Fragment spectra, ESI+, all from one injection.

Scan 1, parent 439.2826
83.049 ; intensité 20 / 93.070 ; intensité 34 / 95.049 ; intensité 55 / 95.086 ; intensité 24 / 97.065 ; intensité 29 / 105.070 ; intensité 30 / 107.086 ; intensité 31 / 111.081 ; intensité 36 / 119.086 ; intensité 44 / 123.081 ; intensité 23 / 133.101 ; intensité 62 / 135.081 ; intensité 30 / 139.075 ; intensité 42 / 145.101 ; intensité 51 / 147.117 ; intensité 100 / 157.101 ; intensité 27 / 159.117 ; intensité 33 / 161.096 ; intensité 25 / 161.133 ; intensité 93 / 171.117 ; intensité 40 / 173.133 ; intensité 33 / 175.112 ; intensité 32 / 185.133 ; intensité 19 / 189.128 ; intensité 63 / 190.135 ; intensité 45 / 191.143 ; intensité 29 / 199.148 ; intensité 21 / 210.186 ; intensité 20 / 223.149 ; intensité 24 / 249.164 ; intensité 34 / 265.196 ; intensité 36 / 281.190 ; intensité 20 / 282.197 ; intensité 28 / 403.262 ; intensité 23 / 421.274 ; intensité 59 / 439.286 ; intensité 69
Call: Ion formula C28H39O4+; adduct and structure open. Likely class: Steroids and steroid derivatives. (p = 0.98). RT 4.4 min.
Fragment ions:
  83.049: C5H7O+
  93.070: C7H9+
  95.049: C6H7O+
  95.086: C7H11+
  97.065: C6H9O+
  105.070: C8H9+
  107.086: C8H11+
  111.081: C7H11O+
  119.086: C9H11+
  123.081: C8H11O+
  133.101: C10H13+
  135.081: C9H11O+
  139.075: C8H11O2+
  145.101: C11H13+
  147.117: C11H15+
  157.101: C12H13+
  159.117: C12H15+
  161.096: C11H13O+
  161.133: C12H17+
  171.117: C13H15+
  173.133: C13H17+
  175.112: C12H15O+
  185.133: C14H17+
  189.128: C13H17O+
  190.135: C13H18O+•
  191.143: C13H19O+
  199.148: C15H19+
  223.149: C17H19+
  249.164: C19H21+
  265.196: C20H25+
  281.190: C20H25O+
  282.197: C20H26O+•
  403.262: C28H35O2+
  421.274: C28H37O3+
  439.286: C28H39O4+ precursor

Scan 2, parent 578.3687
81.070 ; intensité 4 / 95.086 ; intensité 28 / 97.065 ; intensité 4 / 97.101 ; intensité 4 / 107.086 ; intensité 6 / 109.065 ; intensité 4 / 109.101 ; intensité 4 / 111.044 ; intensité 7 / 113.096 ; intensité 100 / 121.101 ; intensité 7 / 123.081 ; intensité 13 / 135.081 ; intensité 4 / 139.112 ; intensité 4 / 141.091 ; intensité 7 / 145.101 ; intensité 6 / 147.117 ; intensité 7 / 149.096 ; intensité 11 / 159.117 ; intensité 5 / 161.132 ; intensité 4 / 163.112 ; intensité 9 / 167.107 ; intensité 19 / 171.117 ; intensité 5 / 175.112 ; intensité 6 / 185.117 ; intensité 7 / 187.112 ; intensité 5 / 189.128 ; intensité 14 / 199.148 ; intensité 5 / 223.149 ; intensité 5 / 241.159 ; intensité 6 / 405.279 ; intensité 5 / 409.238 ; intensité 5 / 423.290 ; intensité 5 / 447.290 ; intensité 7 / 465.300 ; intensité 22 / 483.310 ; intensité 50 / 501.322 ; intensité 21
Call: Dihydrocucurbitacin b, C32H48O8, [M+NH4]+, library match (level 2). SMILES CC(=O)OC(C)(C)CCC(=O)C(C)(O)C1C(O)CC2(C)C3CC=C4C(CC(O)C(=O)C4(C)C)C3(C)C(=O)CC12C. RT 4.5 min.
Fragment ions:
  81.070: C6H9+
  95.086: C7H11+
  97.065: C6H9O+
  97.101: C7H13+
  107.086: C8H11+
  109.065: C7H9O+
  109.101: C8H13+
  111.044: C6H7O2+
  113.096: C7H13O+
  121.101: C9H13+
  123.081: C8H11O+
  135.081: C9H11O+
  139.112: C9H15O+
  141.091: C8H13O2+
  145.101: C11H13+
  147.117: C11H15+
  149.096: C10H13O+
  159.117: C12H15+
  163.112: C11H15O+
  167.107: C10H15O2+
  171.117: C13H15+
  175.112: C12H15O+
  185.117: C10H17O3+
  187.112: C13H15O+
  189.128: C13H17O+
  199.148: C15H19+
  223.149: C17H19+
  447.290: C30H39O3+
  465.300: C30H41O4+
  483.310: C30H43O5+
  501.322: C30H45O6+

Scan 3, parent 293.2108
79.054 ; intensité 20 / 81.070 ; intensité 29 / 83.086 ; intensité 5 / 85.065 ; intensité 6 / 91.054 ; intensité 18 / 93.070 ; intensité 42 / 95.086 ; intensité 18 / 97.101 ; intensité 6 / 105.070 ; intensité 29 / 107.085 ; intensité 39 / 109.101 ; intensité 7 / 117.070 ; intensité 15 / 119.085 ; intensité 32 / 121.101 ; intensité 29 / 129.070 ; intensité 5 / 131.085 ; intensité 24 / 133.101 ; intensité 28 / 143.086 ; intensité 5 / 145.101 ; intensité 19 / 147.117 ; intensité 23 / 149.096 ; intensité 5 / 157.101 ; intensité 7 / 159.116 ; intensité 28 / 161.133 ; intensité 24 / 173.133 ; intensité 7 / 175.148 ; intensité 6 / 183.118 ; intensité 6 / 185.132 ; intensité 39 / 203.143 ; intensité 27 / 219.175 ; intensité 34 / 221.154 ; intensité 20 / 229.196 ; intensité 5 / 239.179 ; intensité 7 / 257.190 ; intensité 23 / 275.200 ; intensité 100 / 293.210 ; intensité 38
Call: Ion formula C18H29O3+; adduct and structure open. (p = 1.00). RT 4.5 min.
Fragment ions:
  79.054: C6H7+
  81.070: C6H9+
  83.086: C6H11+
  85.065: C5H9O+
  91.054: C7H7+
  93.070: C7H9+
  95.086: C7H11+
  97.101: C7H13+
  105.070: C8H9+
  107.085: C8H11+
  109.101: C8H13+
  117.070: C9H9+
  119.085: C9H11+
  121.101: C9H13+
  129.070: C10H9+
  131.085: C10H11+
  133.101: C10H13+
  143.086: C11H11+
  145.101: C11H13+
  147.117: C11H15+
  149.096: C10H13O+
  157.101: C12H13+
  159.116: C12H15+
  161.133: C12H17+
  173.133: C13H17+
  175.148: C13H19+
  203.143: C14H19O+
  219.175: C15H23O+
  221.154: C14H21O2+
  229.196: C17H25+
  239.179: C18H23+
  257.190: C18H25O+
  275.200: C18H27O2+
  293.210: C18H29O3+ precursor

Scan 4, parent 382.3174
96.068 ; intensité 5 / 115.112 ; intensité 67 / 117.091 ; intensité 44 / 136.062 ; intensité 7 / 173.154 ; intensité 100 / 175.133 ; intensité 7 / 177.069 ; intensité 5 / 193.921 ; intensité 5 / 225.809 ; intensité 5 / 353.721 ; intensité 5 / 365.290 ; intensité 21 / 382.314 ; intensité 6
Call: C19H44NO6+; most likely C19H40O6 as [M+NH4]+. No structure assigned. Likely class: Organooxygen compounds. (p = 0.98). RT 4.8 min.
Candidates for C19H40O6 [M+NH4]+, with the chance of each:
  5,8,11,14-tetramethyl-4,7,10,13,16-pentaoxaicosan-2-ol, CCCCOCC(C)OCC(C)OCC(C)OCC(C)OCC(C)O 0.47
  CCCCOC(C)COC(C)COC(C)COC(C)COC(C)CO 0.11
  CC(C)COC(C)COC(C)COC(C)COC(C)COC(C)CO 0.09
  other 0.33
Fragment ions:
  115.112: C7H15O+
  117.091: C6H13O2+
  173.154: C10H21O2+
  175.133: C9H19O3+
  365.290: C19H41O6+
  382.314: C19H44NO6+ precursor

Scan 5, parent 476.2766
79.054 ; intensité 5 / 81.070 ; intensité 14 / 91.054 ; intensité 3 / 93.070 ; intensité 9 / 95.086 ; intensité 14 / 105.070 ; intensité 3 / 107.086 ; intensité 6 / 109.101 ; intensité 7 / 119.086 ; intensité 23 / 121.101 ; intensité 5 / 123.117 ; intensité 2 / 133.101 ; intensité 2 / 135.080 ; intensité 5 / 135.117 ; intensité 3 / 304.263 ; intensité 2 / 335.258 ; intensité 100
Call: Level 3: LPE 18:3 | C23H42NO7P | [M+H]+. Double-bond position and branching are not determined. RT 4.8 min.
Fragment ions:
  79.054: C6H7+
  81.070: C6H9+
  93.070: C7H9+
  95.086: C7H11+
  107.086: C8H11+
  109.101: C8H13+
  119.086: C9H11+
  121.101: C9H13+
  135.080: C9H11O+
  335.258: C21H35O3+

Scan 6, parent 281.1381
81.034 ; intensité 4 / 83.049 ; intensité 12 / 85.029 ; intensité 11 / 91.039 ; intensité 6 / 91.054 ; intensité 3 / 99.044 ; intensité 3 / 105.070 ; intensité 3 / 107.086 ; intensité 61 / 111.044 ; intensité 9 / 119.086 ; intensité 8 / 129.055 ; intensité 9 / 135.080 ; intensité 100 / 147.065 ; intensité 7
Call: Ion formula C15H21O5+; adduct and structure open. (p = 0.99). RT 4.8 min.
Candidates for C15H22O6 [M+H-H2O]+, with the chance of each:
  Cc1ccc(C2OC(CO)C(O)C(C(O)CO)O2)cc1C 0.09
  Cc1ccc(C2OCC(O)C(C(O)C(O)CO)O2)c(C)c1 0.05
  other 0.86
Fragment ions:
  81.034: C5H5O+
  83.049: C5H7O+
  85.029: C4H5O2+
  91.039: C3H7O3+
  107.086: C8H11+
  111.044: C6H7O2+
  119.086: C9H11+
  129.055: C6H9O3+
  135.080: C9H11O+
  147.065: C6H11O4+

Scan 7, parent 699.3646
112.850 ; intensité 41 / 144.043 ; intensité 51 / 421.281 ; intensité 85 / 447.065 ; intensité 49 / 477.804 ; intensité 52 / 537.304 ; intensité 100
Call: Unknown. RT 4.9 min.

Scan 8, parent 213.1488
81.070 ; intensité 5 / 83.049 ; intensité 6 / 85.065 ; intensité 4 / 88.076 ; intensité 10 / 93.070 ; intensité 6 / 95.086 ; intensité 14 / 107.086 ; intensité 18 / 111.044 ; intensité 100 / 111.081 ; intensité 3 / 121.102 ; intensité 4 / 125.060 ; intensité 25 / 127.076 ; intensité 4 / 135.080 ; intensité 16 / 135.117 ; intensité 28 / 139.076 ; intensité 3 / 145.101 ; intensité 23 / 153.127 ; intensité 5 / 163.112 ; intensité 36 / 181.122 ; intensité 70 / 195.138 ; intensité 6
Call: Ion formula C12H21O3+; adduct and structure open. (p = 1.00). RT 4.9 min.
Fragment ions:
  81.070: C6H9+
  83.049: C5H7O+
  93.070: C7H9+
  95.086: C7H11+
  107.086: C8H11+
  111.044: C6H7O2+
  121.102: C9H13+
  125.060: C7H9O2+
  135.080: C9H11O+
  135.117: C10H15+
  145.101: C11H13+
  153.127: C10H17O+
  163.112: C11H15O+
  181.122: C11H17O2+
  195.138: C12H19O2+

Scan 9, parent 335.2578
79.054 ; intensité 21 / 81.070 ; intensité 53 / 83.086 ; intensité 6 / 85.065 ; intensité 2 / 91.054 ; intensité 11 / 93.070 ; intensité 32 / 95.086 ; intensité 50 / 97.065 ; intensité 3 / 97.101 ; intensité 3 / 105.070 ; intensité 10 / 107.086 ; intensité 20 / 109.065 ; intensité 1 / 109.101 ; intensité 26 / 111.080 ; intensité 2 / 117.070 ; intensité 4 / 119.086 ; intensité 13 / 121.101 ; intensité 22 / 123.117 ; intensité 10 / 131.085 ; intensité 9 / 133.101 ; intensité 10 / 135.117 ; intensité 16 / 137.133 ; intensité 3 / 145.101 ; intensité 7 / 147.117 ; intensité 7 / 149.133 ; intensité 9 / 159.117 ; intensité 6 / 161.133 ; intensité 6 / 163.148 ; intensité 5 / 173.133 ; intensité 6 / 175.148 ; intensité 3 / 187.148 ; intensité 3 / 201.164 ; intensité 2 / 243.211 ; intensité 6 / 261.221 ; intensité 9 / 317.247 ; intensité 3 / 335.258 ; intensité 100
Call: Ion formula C21H35O3+; adduct and structure open. (p = 1.00). RT 5.0 min.
Fragment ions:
  79.054: C6H7+
  81.070: C6H9+
  83.086: C6H11+
  91.054: C7H7+
  93.070: C7H9+
  95.086: C7H11+
  97.065: C6H9O+
  97.101: C7H13+
  105.070: C8H9+
  107.086: C8H11+
  109.101: C8H13+
  117.070: C9H9+
  119.086: C9H11+
  121.101: C9H13+
  123.117: C9H15+
  131.085: C10H11+
  133.101: C10H13+
  135.117: C10H15+
  137.133: C10H17+
  145.101: C11H13+
  147.117: C11H15+
  149.133: C11H17+
  159.117: C12H15+
  161.133: C12H17+
  163.148: C12H19+
  173.133: C13H17+
  175.148: C13H19+
  187.148: C14H19+
  243.211: C18H27+
  261.221: C18H29O+
  317.247: C21H33O2+
  335.258: C21H35O3+ precursor

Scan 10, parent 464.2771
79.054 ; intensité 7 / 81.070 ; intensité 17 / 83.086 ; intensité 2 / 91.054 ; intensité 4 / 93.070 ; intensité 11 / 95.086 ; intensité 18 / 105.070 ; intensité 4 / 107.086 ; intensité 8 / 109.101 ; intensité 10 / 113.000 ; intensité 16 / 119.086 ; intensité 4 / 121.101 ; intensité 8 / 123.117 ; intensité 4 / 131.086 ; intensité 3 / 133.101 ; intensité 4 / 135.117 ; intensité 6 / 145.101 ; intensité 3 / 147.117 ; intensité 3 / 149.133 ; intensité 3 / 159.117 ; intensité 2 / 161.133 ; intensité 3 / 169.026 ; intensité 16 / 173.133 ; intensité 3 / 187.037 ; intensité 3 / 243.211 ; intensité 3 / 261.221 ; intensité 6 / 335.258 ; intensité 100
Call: Ion formula C22H43NO7P+; adduct and structure open. Likely class: Glycerophospholipids. (p = 1.00). RT 5.0 min.
Fragment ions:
  79.054: C6H7+
  81.070: C6H9+
  93.070: C7H9+
  95.086: C7H11+
  107.086: C8H11+
  109.101: C8H13+
  113.000: CH6O4P+
  121.101: C9H13+
  135.117: C10H15+
  169.026: C4H10O5P+
  261.221: C18H29O+
  335.258: C21H35O3+

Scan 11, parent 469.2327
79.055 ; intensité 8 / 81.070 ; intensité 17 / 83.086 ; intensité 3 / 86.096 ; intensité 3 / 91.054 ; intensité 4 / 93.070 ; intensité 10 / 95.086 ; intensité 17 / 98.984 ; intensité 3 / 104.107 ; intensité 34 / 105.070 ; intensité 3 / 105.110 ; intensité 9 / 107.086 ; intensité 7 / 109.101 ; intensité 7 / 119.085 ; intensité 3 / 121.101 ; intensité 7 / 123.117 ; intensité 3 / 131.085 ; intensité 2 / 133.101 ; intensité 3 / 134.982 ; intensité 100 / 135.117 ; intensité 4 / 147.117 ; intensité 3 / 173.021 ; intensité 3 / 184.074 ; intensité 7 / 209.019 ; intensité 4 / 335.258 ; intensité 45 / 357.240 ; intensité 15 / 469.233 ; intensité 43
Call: C22H39NaO7P+; most likely C22H39O7P as [M+Na]+. No structure assigned. (p = 0.96). RT 5.0 min.
Fragment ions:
  79.055: C6H7+
  81.070: C6H9+
  91.054: C7H7+
  93.070: C7H9+
  95.086: C7H11+
  107.086: C8H11+
  109.101: C8H13+
  121.101: C9H13+
  134.982: CH5NaO4P+
  335.258: C21H35O3+
  469.233: C22H39NaO7P+ precursor

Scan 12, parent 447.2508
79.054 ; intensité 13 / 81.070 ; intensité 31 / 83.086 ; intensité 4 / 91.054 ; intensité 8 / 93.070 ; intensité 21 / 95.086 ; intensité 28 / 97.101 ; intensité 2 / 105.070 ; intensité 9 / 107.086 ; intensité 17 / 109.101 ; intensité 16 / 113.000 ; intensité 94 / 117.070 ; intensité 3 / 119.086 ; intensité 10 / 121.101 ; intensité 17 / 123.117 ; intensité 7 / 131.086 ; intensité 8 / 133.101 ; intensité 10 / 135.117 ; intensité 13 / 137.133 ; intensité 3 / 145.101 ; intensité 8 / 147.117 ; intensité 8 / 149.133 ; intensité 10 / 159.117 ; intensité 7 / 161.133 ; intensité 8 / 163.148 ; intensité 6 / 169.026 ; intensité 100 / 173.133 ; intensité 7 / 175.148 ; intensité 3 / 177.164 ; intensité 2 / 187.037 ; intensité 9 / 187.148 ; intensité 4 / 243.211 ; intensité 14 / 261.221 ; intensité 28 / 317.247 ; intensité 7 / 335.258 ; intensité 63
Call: C22H40O7P+; most likely C22H39O7P as [M+H]+. No structure assigned. (p = 0.98). RT 5.0 min.
Candidates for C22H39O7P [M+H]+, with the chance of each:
  CCC=CCC=CCC=CCCCCCCCC(=O)OCC(O)COP(=O)(O)OC (in silico) 0.11
  CCC=CCC=CCC=CCCCCCCCC(=O)OC(CO)COP(=O)(O)OC (in silico) 0.04
  other 0.85
Fragment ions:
  79.054: C6H7+
  81.070: C6H9+
  91.054: C7H7+
  93.070: C7H9+
  95.086: C7H11+
  105.070: C8H9+
  107.086: C8H11+
  109.101: C8H13+
  113.000: CH6O4P+
  119.086: C9H11+
  121.101: C9H13+
  123.117: C9H15+
  131.086: C10H11+
  133.101: C10H13+
  135.117: C10H15+
  145.101: C11H13+
  147.117: C11H15+
  149.133: C11H17+
  159.117: C12H15+
  161.133: C12H17+
  163.148: C12H19+
  169.026: C4H10O5P+
  173.133: C13H17+
  187.037: C4H12O6P+
  187.148: C14H19+
  243.211: C18H27+
  261.221: C18H29O+
  317.247: C21H33O2+
  335.258: C21H35O3+

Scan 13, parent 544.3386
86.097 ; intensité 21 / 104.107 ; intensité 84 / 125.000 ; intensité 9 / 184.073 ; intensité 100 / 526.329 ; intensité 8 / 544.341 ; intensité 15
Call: LPC 20:4, C28H50NO7P, [M+H]+; lysophosphatidylcholine by its class-specific fragments. RT 5.0 min.
Fragment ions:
  86.097: C5H12N+
  104.107: C5H14NO+
  125.000: C2H6O4P+
  184.073: C5H15NO4P+
  526.329: C28H49NO6P+
  544.341: C28H51NO7P+ precursor

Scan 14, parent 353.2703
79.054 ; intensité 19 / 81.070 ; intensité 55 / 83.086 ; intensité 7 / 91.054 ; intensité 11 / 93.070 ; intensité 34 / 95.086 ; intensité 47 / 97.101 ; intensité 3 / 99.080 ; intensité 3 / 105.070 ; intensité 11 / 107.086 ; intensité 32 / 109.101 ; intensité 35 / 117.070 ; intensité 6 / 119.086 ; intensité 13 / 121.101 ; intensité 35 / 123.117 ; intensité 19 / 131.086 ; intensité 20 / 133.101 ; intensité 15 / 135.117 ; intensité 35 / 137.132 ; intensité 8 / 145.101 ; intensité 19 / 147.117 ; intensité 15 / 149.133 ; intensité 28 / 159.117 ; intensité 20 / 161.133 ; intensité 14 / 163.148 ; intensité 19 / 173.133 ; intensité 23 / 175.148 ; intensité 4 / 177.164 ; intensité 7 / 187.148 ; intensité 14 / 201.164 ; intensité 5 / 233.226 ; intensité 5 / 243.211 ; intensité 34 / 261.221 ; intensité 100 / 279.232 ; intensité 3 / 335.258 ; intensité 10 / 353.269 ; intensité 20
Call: Ion formula C21H37O4+; adduct and structure open. Likely class: Fatty Acyls. (p = 1.00). RT 5.0 min.
Fragment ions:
  79.054: C6H7+
  81.070: C6H9+
  83.086: C6H11+
  91.054: C7H7+
  93.070: C7H9+
  95.086: C7H11+
  105.070: C8H9+
  107.086: C8H11+
  109.101: C8H13+
  117.070: C9H9+
  119.086: C9H11+
  121.101: C9H13+
  123.117: C9H15+
  131.086: C10H11+
  133.101: C10H13+
  135.117: C10H15+
  137.132: C10H17+
  145.101: C11H13+
  147.117: C11H15+
  149.133: C11H17+
  159.117: C12H15+
  161.133: C12H17+
  163.148: C12H19+
  173.133: C13H17+
  175.148: C13H19+
  177.164: C13H21+
  187.148: C14H19+
  233.226: C17H29+
  243.211: C18H27+
  261.221: C18H29O+
  335.258: C21H35O3+
  353.269: C21H37O4+ precursor

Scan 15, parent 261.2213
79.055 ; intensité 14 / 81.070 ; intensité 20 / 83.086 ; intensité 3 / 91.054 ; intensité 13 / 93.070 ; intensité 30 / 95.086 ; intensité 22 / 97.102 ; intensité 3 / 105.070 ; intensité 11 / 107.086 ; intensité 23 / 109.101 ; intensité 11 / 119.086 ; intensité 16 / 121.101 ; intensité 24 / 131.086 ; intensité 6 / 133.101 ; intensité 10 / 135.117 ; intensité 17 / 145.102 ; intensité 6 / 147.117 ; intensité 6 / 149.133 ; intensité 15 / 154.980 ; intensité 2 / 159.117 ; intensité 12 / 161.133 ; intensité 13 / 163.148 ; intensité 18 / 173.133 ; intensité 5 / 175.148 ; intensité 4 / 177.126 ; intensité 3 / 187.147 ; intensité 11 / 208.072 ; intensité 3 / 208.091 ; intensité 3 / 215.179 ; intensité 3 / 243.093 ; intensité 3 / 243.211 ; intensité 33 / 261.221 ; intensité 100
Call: Ion formula C18H29O+; adduct and structure open. (p = 1.00). RT 5.1 min.
Fragment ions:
  79.055: C6H7+
  81.070: C6H9+
  83.086: C6H11+
  91.054: C7H7+
  93.070: C7H9+
  95.086: C7H11+
  97.102: C7H13+
  105.070: C8H9+
  107.086: C8H11+
  109.101: C8H13+
  119.086: C9H11+
  121.101: C9H13+
  131.086: C10H11+
  133.101: C10H13+
  135.117: C10H15+
  145.102: C11H13+
  147.117: C11H15+
  149.133: C11H17+
  159.117: C12H15+
  161.133: C12H17+
  163.148: C12H19+
  173.133: C13H17+
  175.148: C13H19+
  177.126: C12H17O+
  187.147: C14H19+
  215.179: C16H23+
  243.211: C18H27+
  261.221: C18H29O+ precursor

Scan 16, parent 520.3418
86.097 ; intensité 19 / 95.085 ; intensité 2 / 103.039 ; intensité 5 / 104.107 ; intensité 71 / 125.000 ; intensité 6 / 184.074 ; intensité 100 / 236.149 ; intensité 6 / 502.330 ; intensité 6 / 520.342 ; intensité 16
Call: lysophosphatidylcholine; LPC 18:2; C26H50NO7P; [M+H]+. RT 5.1 min.
Fragment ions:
  86.097: C5H12N+
  103.039: C4H7O3+
  104.107: C5H14NO+
  125.000: C2H6O4P+
  184.074: C5H15NO4P+
  502.330: C26H49NO6P+
  520.342: C26H51NO7P+ precursor

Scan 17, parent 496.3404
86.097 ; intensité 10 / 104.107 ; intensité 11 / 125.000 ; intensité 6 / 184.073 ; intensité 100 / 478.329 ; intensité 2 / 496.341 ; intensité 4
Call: Level 3: LPC 16:0 | C24H50NO7P | [M+H]+. RT 5.1 min.
Fragment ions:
  86.097: C5H12N+
  104.107: C5H14NO+
  125.000: C2H6O4P+
  184.073: C5H15NO4P+
  496.341: C24H51NO7P+ precursor

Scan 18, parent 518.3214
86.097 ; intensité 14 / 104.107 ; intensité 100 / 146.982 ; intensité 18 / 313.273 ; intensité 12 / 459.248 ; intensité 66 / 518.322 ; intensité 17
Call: LPC 16:0, C24H50NO7P, [M+Na]+ (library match). RT 5.1 min.
Fragment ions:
  86.097: C5H12N+
  104.107: C5H14NO+
  146.982: C2H5NaO4P+
  313.273: C19H37O3+
  459.248: C21H41NaO7P+
  518.322: C24H50NNaO7P+ precursor

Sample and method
Sample origin: Cucumis melo
Mass spectrometer: Q Exactive
Treatment: uninoculated control
Material: root
Study: bacterized plants
